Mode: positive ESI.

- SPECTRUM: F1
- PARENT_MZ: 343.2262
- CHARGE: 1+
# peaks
#1 81.071 ... 72% "C6H9+"
#2 91.055 ... 70% "C7H7+"
#3 93.070 ... 72% "C7H9+"
#4 98.985 ... 99%
#5 131.086 ... 82% "C10H11+"
#6 143.010 ... 89%
#7 145.101 ... 66% "C11H13+"
#8 243.099 ... 100%
#9 325.215 ... 100% "C22H29O2+ loss of H2O"
#10 343.227 ... 74% "C22H31O3+ precursor"
Annotation: Composition C22H31O3+; not identified further. RT 494 s.

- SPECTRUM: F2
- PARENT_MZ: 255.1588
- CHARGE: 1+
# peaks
#1 95.086 ... 7% "C7H11+"
#2 109.102 ... 18% "C8H13+"
#3 125.096 ... 5% "C8H13O+"
#4 137.096 ... 7% "C9H13O+"
#5 139.075 ... 12% "C8H11O2+"
#6 149.133 ... 13% "C11H17+"
#7 151.148 ... 11% "C11H19+"
#8 167.143 ... 9% "C11H19O+ loss of C3H4O3"
#9 195.138 ... 100% "C12H19O2+ loss of C2H4O2"
#10 255.159 ... 9% "C14H23O4+ precursor"
Annotation: Composition C14H23O4+; not identified further. RT 499 s.

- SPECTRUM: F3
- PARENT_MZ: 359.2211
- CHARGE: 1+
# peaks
#1 79.055 ... 69% "C6H7+"
#2 81.070 ... 49% "C6H9+"
#3 91.055 ... 71% "C7H7+"
#4 93.070 ... 62% "C7H9+"
#5 105.070 ... 60% "C8H9+"
#6 107.049 ... 68% "C7H7O+"
#7 119.086 ... 52% "C9H11+"
#8 131.086 ... 55% "C10H11+"
#9 341.211 ... 53% "C22H29O3+ loss of H2O"
#10 359.221 ... 100% "C22H31O4+ precursor"
Annotation: C22H31O4+; most likely C22H30O4 as [M+H]+. No structure assigned. RT 509 s.
Possible structures for C22H30O4 [M+H]+ (probability): Canrenoic acid, CC12CCC(=O)C=C1C=CC1C2CCC2(C)C1CCC2(O)CCC(=O)O, p=24% | 13-epi-13-J4-NeuroP, CCC1C(=O)C=CC1C=CC(O)CC=CCC=CCC=CCCC(=O)O, p=4% | none of these, p=72%

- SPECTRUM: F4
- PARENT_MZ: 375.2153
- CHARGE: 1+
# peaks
#1 79.055 ... 10% "C6H7+"
#2 81.070 ... 9% "C6H9+"
#3 91.055 ... 11% "C7H7+"
#4 93.070 ... 12% "C7H9+"
#5 105.070 ... 9% "C8H9+"
#6 107.050 ... 9% "C7H7O+"
#7 109.065 ... 9% "C7H9O+"
#8 119.086 ... 8% "C9H11+"
#9 131.086 ... 9% "C10H11+"
#10 375.215 ... 100% "C22H31O5+ precursor"
Annotation: Composition C22H31O5+; not identified further. RT 510 s.

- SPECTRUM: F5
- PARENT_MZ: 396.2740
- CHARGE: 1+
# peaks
#1 91.055 ... 78% "C7H7+"
#2 93.070 ... 54% "C7H9+"
#3 105.070 ... 47% "C8H9+"
#4 117.070 ... 56% "C9H9+"
#5 119.086 ... 100% "C9H11+"
#6 129.070 ... 47% "C10H9+"
#7 131.086 ... 54% "C10H11+"
#8 145.101 ... 51% "C11H13+"
#9 147.080 ... 77% "C10H11O+"
#10 169.101 ... 55% "C13H13+"
Annotation: Composition C22H38NO5+; not identified further. RT 516 s.

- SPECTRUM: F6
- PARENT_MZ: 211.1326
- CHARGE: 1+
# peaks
#1 133.101 ... 6% "C10H13+ loss of C2H6O3"
#2 147.117 ... 3%
#3 151.112 ... 100% "C10H15O+ loss of C2H4O2"
#4 165.127 ... 13% "C11H17O+ loss of CH2O2"
#5 193.122 ... 5% "C12H17O2+ loss of H2O"
#6 211.132 ... 20% "C12H19O3+ precursor"
Annotation: C12H19O3+; most likely C12H18O3 as [M+H]+. No structure assigned. RT 517 s.
Possible structures for C12H18O3 [M+H]+ (probability): Jasmonic acid, CCC=CCC1C(=O)CCC1CC(=O)O, p=21% | CCCc1oc(CCC(=O)O)c(C)c1C (in silico), p=9% | none of these, p=70%

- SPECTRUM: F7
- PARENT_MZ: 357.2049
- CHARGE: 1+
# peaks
#1 79.055 ... 18% "C6H7+"
#2 81.071 ... 16% "C6H9+"
#3 91.055 ... 17% "C7H7+"
#4 93.070 ... 14% "C7H9+"
#5 105.070 ... 14% "C8H9+"
#6 107.050 ... 20% "C7H7O+"
#7 117.070 ... 13% "C9H9+"
#8 131.086 ... 15% "C10H11+"
#9 339.191 ... 16%
#10 357.206 ... 100% "C22H29O4+ precursor"
Annotation: Composition C22H29O4+; not identified further. RT 519 s.

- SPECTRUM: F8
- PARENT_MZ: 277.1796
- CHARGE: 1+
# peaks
#1 81.071 ... 12% "C6H9+"
#2 109.065 ... 6% "C7H9O+"
#3 111.044 ... 12% "C6H7O2+"
#4 137.060 ... 100% "C8H9O2+"
#5 147.117 ... 5% "C11H15+"
#6 161.096 ... 7% "C11H13O+"
#7 175.112 ... 5% "C12H15O+"
#8 203.180 ... 6% "C15H23+ loss of C2H2O3"
#9 231.174 ... 9% "C16H23O+ loss of CH2O2"
#10 277.180 ... 9% "C17H25O3+ precursor"
Annotation: Composition C17H25O3+; not identified further. RT 527 s.

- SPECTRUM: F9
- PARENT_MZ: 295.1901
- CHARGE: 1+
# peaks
#1 81.070 ... 9% "C6H9+"
#2 111.044 ... 13% "C6H7O2+"
#3 137.060 ... 100% "C8H9O2+"
#4 147.117 ... 6% "C11H15+"
#5 161.096 ... 6% "C11H13O+"
#6 203.179 ... 9% "C15H23+ loss of C2H4O4"
#7 231.174 ... 13% "C16H23O+ loss of CH2O2 + H2O"
#8 249.185 ... 12% "C16H25O2+ loss of CH2O2"
#9 277.180 ... 34% "C17H25O3+ loss of H2O"
#10 295.190 ... 18% "C17H27O4+ precursor"
Annotation: Composition C17H27O4+; not identified further. RT 527 s.

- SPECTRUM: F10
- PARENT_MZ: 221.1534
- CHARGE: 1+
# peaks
#1 105.070 ... 8% "C8H9+"
#2 119.086 ... 10% "C9H11+"
#3 121.101 ... 61% "C9H13+"
#4 123.081 ... 36% "C8H11O+ loss of C6H10O"
#5 145.101 ... 7% "C11H13+ loss of C3H8O2"
#6 147.117 ... 100% "C11H15+ loss of C3H6O2"
#7 163.112 ... 65% "C11H15O+ loss of C3H6O"
#8 165.091 ... 48% "C10H13O2+ loss of C4H8"
#9 189.127 ... 77% "C13H17O+ loss of CH4O"
#10 221.154 ... 87% "C14H21O2+ precursor"
Annotation: Composition C14H21O2+; not identified further. RT 530 s.

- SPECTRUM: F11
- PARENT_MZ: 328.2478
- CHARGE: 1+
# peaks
#1 81.070 ... 4%
#2 95.086 ... 5%
#3 99.081 ... 4%
#4 123.081 ... 4% "C8H11O+"
#5 140.107 ... 28% "C8H14NO+"
#6 141.091 ... 4%
#7 158.118 ... 100% "C8H16NO2+"
#8 176.128 ... 44% "C8H18NO3+"
#9 310.238 ... 13% "C18H32NO3+ loss of H2O"
#10 328.248 ... 35% "C18H34NO4+ precursor"
Annotation: Level 3: C18H33NO4 | [M+H]+ | C(C(C)C)C1NC(=O)CCCCCCCC(C)OC(=O)CC1O or isomer. RT 535 s.

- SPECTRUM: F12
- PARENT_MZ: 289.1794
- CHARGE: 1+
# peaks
#1 109.065 ... 9% "C7H9O+"
#2 121.101 ... 12% "C9H13+"
#3 149.060 ... 83% "C9H9O2+"
#4 149.096 ... 14% "C10H13O+"
#5 177.091 ... 10% "C11H13O2+"
#6 189.127 ... 10% "C13H17O+"
#7 191.107 ... 24% "C12H15O2+ loss of C6H10O"
#8 229.159 ... 11% "C16H21O+ loss of C2H4O2"
#9 271.169 ... 56% "C18H23O2+ loss of H2O"
#10 289.180 ... 100% "C18H25O3+ precursor"
Annotation: Composition C18H25O3+; not identified further. RT 535 s.

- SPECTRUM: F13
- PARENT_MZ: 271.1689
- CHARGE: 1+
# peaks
#1 117.070 ... 27% "C9H9+"
#2 129.070 ... 26% "C10H9+"
#3 143.086 ... 29% "C11H11+"
#4 155.086 ... 27% "C12H11+"
#5 157.101 ... 23% "C12H13+"
#6 169.101 ... 40% "C13H13+"
#7 171.117 ... 27% "C13H15+"
#8 211.148 ... 84% "C16H19+ loss of C2H4O2"
#9 253.158 ... 24% "C18H21O+ loss of H2O"
#10 271.170 ... 100% "C18H23O2+ precursor"
Annotation: Composition C18H23O2+; not identified further. RT 539 s.

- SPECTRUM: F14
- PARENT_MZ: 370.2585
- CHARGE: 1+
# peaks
#1 83.086 ... 50% "C6H11+"
#2 93.070 ... 38% "C7H9+"
#3 95.050 ... 44% "C6H7O+"
#4 95.086 ... 61% "C7H11+"
#5 107.086 ... 38% "C8H11+"
#6 109.065 ... 100% "C7H9O+"
#7 109.102 ... 32% "C8H13+"
#8 135.081 ... 46% "C9H11O+"
#9 149.096 ... 49% "C10H13O+"
#10 165.127 ... 62% "C11H17O+"
Annotation: C20H36NO5+; most likely C20H32O5 as [M+NH4]+. No structure assigned. RT 540 s.

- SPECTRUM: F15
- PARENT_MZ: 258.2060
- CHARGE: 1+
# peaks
#1 81.070 ... 10% "C6H9+"
#2 83.086 ... 7% "C6H11+"
#3 95.086 ... 9% "C7H11+"
#4 107.086 ... 8% "C8H11+"
#5 163.148 ... 24% "C12H19+ loss of C2H9NO3"
#6 173.133 ... 8% "C13H17+ loss of CH11NO3"
#7 180.175 ... 23% "C12H22N+ loss of C2H6O3"
#8 181.159 ... 12% "C12H21O+ loss of C2H7NO2"
#9 208.170 ... 9% "C13H22NO+ loss of CH6O2"
#10 226.180 ... 100% "C13H24NO2+ loss of CH4O"
Annotation: Composition C14H28NO3+; not identified further. Likely class: Fatty Acyls. RT 543 s.

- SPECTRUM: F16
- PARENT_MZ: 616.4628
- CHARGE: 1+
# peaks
#1 81.071 ... 4% "C6H9+"
#2 86.097 ... 6%
#3 95.086 ... 4% "C7H11+"
#4 99.081 ... 6% "C6H11O+"
#5 101.097 ... 4%
#6 104.107 ... 9%
#7 115.076 ... 20% "C6H11O2+"
#8 117.091 ... 100% "C6H13O2+"
#9 175.133 ... 45% "C9H19O3+"
#10 233.175 ... 20% "C12H25O4+"
Annotation: PPG (10), CC(O)COC(C)COC(C)COC(C)COC(C)COC(C)COC(C)COC(C)COC(C)COC(C)CO or a close isomer (C30H62O11, [M+NH4]+). RT 547 s.
Possible structures for C30H62O11 [M+NH4]+ (probability): PPG (10), CC(O)COC(C)COC(C)COC(C)COC(C)COC(C)COC(C)COC(C)COC(C)COC(C)CO, p=46% | CC(O)COC(C)COC(C)COC(C)COC(C)COCC(C)OCC(C)OCC(C)OCC(C)OCC(C)O, p=10% | none of these, p=44%

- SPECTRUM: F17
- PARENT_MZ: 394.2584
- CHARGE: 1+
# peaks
#1 81.070 ... 71% "C6H9+"
#2 91.055 ... 77% "C7H7+"
#3 93.070 ... 62% "C7H9+"
#4 95.086 ... 59% "C7H11+"
#5 105.070 ... 74% "C8H9+"
#6 117.070 ... 96% "C9H9+"
#7 119.086 ... 60% "C9H11+"
#8 131.086 ... 100% "C10H11+"
#9 133.101 ... 71% "C10H13+"
#10 145.101 ... 62% "C11H13+"
Annotation: Composition C22H36NO5+; not identified further. RT 547 s.

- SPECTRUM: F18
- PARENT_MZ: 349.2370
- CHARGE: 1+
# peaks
#1 91.055 ... 41% "C7H7+"
#2 119.086 ... 39% "C9H11+"
#3 131.086 ... 47% "C10H11+"
#4 145.101 ... 42% "C11H13+"
#5 173.133 ... 46% "C13H17+"
#6 215.179 ... 100% "C16H23+"
#7 229.195 ... 54% "C17H25+"
#8 239.179 ... 62% "C18H23+"
#9 257.190 ... 90% "C18H25O+ loss of C3H8O3"
#10 349.238 ... 40% "C21H33O4+ precursor"
Annotation: Composition C21H33O4+; not identified further. RT 553 s.

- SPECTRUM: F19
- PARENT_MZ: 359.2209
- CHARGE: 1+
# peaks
#1 79.055 ... 26% "C6H7+"
#2 81.071 ... 35% "C6H9+"
#3 91.055 ... 35% "C7H7+"
#4 93.070 ... 30% "C7H9+"
#5 105.070 ... 28% "C8H9+"
#6 117.070 ... 33% "C9H9+"
#7 129.070 ... 26% "C10H9+"
#8 131.086 ... 31% "C10H11+"
#9 341.211 ... 30% "C22H29O3+ loss of H2O"
#10 359.220 ... 100% "C22H31O4+ precursor"
Annotation: C22H31O4+; most likely C22H30O4 as [M+H]+. No structure assigned. RT 555 s.
Possible structures for C22H30O4 [M+H]+ (probability): Canrenoic acid, CC12CCC(=O)C=C1C=CC1C2CCC2(C)C1CCC2(O)CCC(=O)O, p=24% | 13-epi-13-J4-NeuroP, CCC1C(=O)C=CC1C=CC(O)CC=CCC=CCC=CCCC(=O)O, p=4% | none of these, p=72%

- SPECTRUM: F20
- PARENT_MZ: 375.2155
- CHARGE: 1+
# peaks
#1 79.055 ... 11% "C6H7+"
#2 81.071 ... 10% "C6H9+"
#3 91.055 ... 12% "C7H7+"
#4 93.070 ... 14% "C7H9+"
#5 105.070 ... 10% "C8H9+"
#6 117.070 ... 11% "C9H9+"
#7 119.086 ... 10% "C9H11+"
#8 131.086 ... 10% "C10H11+"
#9 133.101 ... 11% "C10H13+"
#10 375.215 ... 100% "C22H31O5+ precursor"
Annotation: Composition C22H31O5+; not identified further. RT 558 s.

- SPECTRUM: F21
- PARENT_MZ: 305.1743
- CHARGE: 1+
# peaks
#1 81.070 ... 10% "C6H9+"
#2 95.050 ... 12% "C6H7O+"
#3 95.086 ... 11% "C7H11+"
#4 105.070 ... 11% "C8H9+"
#5 133.101 ... 15% "C10H13+"
#6 135.081 ... 11% "C9H11O+"
#7 173.132 ... 12% "C13H17+"
#8 245.154 ... 15% "C16H21O2+ loss of C2H4O2"
#9 287.164 ... 14% "C18H23O3+ loss of H2O"
#10 305.174 ... 100% "C18H25O4+ precursor"
Annotation: Composition C18H25O4+; not identified further. RT 562 s.

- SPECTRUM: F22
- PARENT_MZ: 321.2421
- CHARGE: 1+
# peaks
#1 107.086 ... 6% "C8H11+"
#2 109.102 ... 11% "C8H13+"
#3 121.101 ... 6% "C9H13+"
#4 133.101 ... 8% "C10H13+"
#5 135.117 ... 11% "C10H15+"
#6 147.117 ... 7% "C11H15+"
#7 151.112 ... 6% "C10H15O+"
#8 163.112 ... 11% "C11H15O+"
#9 275.237 ... 37% "C19H31O+ loss of CH2O2"
#10 303.232 ... 100% "C20H31O2+ loss of H2O"
Annotation: C20H33O3+; most likely C20H32O3 as [M+H]+. No structure assigned. RT 563 s.
Possible structures for C20H32O3 [M+H]+ (probability): 12,15-Epoxy-13,14-dimethyloctadeca-12,14,16-trienoic acid, CC=Cc1oc(CCCCCCCCCCC(=O)O)c(C)c1C, p=41% | 6-Oxocativic acid, CC1=CC(=O)C2C(C)(C)CCCC2(C)C1CCC(C)CC(=O)O, p=6% | none of these, p=53%

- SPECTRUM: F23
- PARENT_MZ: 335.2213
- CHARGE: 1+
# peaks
#1 91.055 ... 37% "C7H7+"
#2 93.070 ... 29% "C7H9+"
#3 117.070 ... 44% "C9H9+"
#4 131.086 ... 28% "C10H11+"
#5 145.101 ... 30% "C11H13+"
#6 163.112 ... 45% "C11H15O+"
#7 191.107 ... 57% "C12H15O2+"
#8 299.200 ... 43% "C20H27O2+ loss of 2 H2O"
#9 317.211 ... 71% "C20H29O3+ loss of H2O"
#10 335.219 ... 100% "C20H31O4+ precursor"
Annotation: Ion C20H31O4+; neutral C20H30O4, RDBE 6; structure open. RT 573 s.

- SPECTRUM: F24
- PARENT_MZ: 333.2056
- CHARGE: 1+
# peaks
#1 81.070 ... 7% "C6H9+"
#2 151.112 ... 10% "C10H15O+"
#3 157.101 ... 9% "C12H13+"
#4 171.117 ... 7% "C13H15+"
#5 213.164 ... 7% "C16H21+"
#6 217.122 ... 9% "C14H17O2+"
#7 273.185 ... 8% "C18H25O2+ loss of C2H4O2"
#8 277.143 ... 12% "C16H21O4+ loss of C4H8"
#9 315.195 ... 12% "C20H27O3+ loss of H2O"
#10 333.206 ... 100% "C20H29O4+ precursor"
Annotation: Composition C20H29O4+; not identified further. RT 574 s.

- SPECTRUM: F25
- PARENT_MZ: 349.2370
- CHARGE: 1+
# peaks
#1 119.086 ... 37% "C9H11+"
#2 131.086 ... 42% "C10H11+"
#3 145.101 ... 39% "C11H13+"
#4 159.117 ... 36% "C12H15+"
#5 173.133 ... 43% "C13H17+"
#6 215.180 ... 100% "C16H23+"
#7 229.195 ... 58% "C17H25+"
#8 239.179 ... 62% "C18H23+"
#9 257.190 ... 88% "C18H25O+ loss of C3H8O3"
#10 349.237 ... 49% "C21H33O4+ precursor"
Annotation: Composition C21H33O4+; not identified further. RT 582 s.

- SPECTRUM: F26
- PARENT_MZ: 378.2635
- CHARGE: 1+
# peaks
#1 81.070 ... 62% "C6H9+"
#2 86.097 ... 100%
#3 91.055 ... 67% "C7H7+"
#4 93.070 ... 68% "C7H9+"
#5 95.086 ... 64% "C7H11+"
#6 117.070 ... 59% "C9H9+"
#7 131.086 ... 73% "C10H11+"
#8 169.101 ... 67% "C13H13+"
#9 282.243 ... 59% "C17H32NO2+ loss of C5H4O2"
#10 318.219 ... 83% "C20H30O3+•"
Annotation: Composition C22H36NO4+; not identified further. RT 583 s.

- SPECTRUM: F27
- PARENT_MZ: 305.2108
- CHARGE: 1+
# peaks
#1 81.071 ... 14% "C6H9+"
#2 95.086 ... 9% "C7H11+"
#3 109.065 ... 7% "C7H9O+"
#4 111.044 ... 12% "C6H7O2+"
#5 137.060 ... 100% "C8H9O2+"
#6 147.117 ... 6% "C11H15+"
#7 161.096 ... 6% "C11H13O+"
#8 175.112 ... 5% "C12H15O+"
#9 259.206 ... 6% "C18H27O+ loss of CH2O2"
#10 305.211 ... 10% "C19H29O3+ precursor"
Annotation: Composition C19H29O3+; not identified further. RT 584 s.

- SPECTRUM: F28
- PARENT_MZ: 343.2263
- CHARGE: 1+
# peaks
#1 91.055 ... 90% "C7H7+"
#2 93.070 ... 93% "C7H9+"
#3 105.070 ... 87% "C8H9+"
#4 117.070 ... 83% "C9H9+"
#5 119.086 ... 76% "C9H11+"
#6 129.070 ... 75% "C10H9+"
#7 131.086 ... 100% "C10H11+"
#8 169.101 ... 86% "C13H13+"
#9 325.216 ... 92% "C22H29O2+ loss of H2O"
#10 343.227 ... 91% "C22H31O3+ precursor"
Annotation: Composition C22H31O3+; not identified further. RT 587 s.

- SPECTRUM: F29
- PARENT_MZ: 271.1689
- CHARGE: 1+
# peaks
#1 81.071 ... 25% "C6H9+"
#2 109.065 ... 24% "C7H9O+"
#3 117.070 ... 20% "C9H9+"
#4 129.070 ... 21% "C10H9+"
#5 155.086 ... 20% "C12H11+"
#6 157.101 ... 21% "C12H13+"
#7 169.101 ... 22% "C13H13+"
#8 211.148 ... 36% "C16H19+ loss of C2H4O2"
#9 253.159 ... 23% "C18H21O+ loss of H2O"
#10 271.169 ... 100% "C18H23O2+ precursor"
Annotation: Composition C18H23O2+; not identified further. RT 588 s.

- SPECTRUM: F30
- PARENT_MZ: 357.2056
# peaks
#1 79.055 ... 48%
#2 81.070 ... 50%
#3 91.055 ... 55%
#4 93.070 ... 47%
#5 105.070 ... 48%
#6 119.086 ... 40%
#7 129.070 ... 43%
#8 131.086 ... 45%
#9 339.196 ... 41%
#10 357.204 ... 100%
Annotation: No confident match or formula. RT 597 s.

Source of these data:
Organism listed for the study: Lingulodinium
Instrument: Q Exactive
Setting: coastal pier, red tide bloom
Method: positive mode
Material: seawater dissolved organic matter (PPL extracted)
Dataset: Environmental Metabolomics from Red Tide, Spring 2020 at Scripps Pier (San Diego, Southern California), TOM + SSA
